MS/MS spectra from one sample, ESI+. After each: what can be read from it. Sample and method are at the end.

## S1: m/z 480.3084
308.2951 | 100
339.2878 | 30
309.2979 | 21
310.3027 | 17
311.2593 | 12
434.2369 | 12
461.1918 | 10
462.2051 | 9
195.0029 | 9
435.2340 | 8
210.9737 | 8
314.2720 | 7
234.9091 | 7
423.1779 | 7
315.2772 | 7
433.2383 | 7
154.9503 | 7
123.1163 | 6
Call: [M+H]+ of LPE 18:1, C23H46NO7P (rule-based lipid annotation). The chain is known only by its carbons and double bonds. Eluted at 6.5 min.
Peak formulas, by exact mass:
  123.1163 C9H15+
  308.2951 C20H38NO+
  311.2593 C19H35O3+
  339.2878 C21H39O3+

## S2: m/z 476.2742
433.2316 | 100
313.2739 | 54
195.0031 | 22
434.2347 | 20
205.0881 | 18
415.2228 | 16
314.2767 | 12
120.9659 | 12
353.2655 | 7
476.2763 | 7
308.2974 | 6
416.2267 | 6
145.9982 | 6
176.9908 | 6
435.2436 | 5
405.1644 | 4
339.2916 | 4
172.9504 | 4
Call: Level 3: C21H44NO7P | [M+Na]+ | LPE 16:0 or isomer. Branching and the place of the chain on the backbone are not determined. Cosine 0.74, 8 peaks. Eluted at 6.5 min.
Peak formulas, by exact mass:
  145.9982 C2H6NNaO3P+
  195.0031 C3H9NaO6P+
  313.2739 C19H37O3+
  353.2655 C19H38NaO4+
  415.2228 C19H37NaO6P+
  433.2316 C19H39NaO7P+
  476.2763 C21H44NNaO7P+ (precursor)

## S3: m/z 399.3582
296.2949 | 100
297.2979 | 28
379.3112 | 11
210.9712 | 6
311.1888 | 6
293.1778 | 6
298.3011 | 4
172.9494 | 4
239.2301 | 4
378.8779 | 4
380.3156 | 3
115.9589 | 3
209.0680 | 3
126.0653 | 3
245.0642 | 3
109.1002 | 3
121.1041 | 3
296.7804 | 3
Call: C23H47N2O3+; most likely C23H46N2O3 as [M+H]+. No structure assigned. Likely class: Carboxylic acids and derivatives. Eluted at 6.5 min.
Chance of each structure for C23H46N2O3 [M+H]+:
  pendecamaine, CCCCCCCCCCCCCCCC(=O)NCCC[N+](C)(C)CC(=O)[O-] 47%
  other 53%
Peak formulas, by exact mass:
  296.2949 C19H38NO+

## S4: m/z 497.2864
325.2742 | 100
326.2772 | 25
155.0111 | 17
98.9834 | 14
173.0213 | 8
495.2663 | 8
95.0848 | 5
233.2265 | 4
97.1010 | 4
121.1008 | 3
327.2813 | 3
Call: C23H46O9P+; most likely C23H45O9P as [M+H]+. No structure assigned. Eluted at 6.5 min.
Peak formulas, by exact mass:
  95.0848 C7H11+
  97.1010 C7H13+
  98.9834 H4O4P+
  155.0111 C3H8O5P+
  173.0213 C3H10O6P+
  233.2265 C17H29+
  325.2742 C20H37O3+

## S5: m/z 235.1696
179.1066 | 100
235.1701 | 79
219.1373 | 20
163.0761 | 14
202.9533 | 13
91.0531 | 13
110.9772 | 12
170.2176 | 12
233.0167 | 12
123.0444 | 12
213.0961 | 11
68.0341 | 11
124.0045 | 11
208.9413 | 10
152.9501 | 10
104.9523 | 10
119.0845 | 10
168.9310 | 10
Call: Ion formula C15H23O2+; adduct and structure open. Eluted at 6.6 min.
Chance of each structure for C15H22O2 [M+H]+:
  3,5-Ditert-butyl-4-hydroxybenzaldehyde, CC(C)(C)c1cc(C=O)cc(C(C)(C)C)c1O 11%
  other 89%
Peak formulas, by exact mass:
  119.0845 C9H11+
  123.0444 C7H7O2+
  163.0761 C10H11O2+
  179.1066 C11H15O2+
  219.1373 C14H19O2+
  235.1701 C15H23O2+ (precursor)

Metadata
Organisms in the study include: Staphylococcus aureus, Staphylococcus haemolyticus, Acinetobacter pittii, Pantoea conspicua
MS platform: maXis
Sample: material: bacterial isolate extract; extract: 50% methanol; method: C18 reversed phase, positive mode, maXis Impact
Project: Metabolome vs Metagenome Project
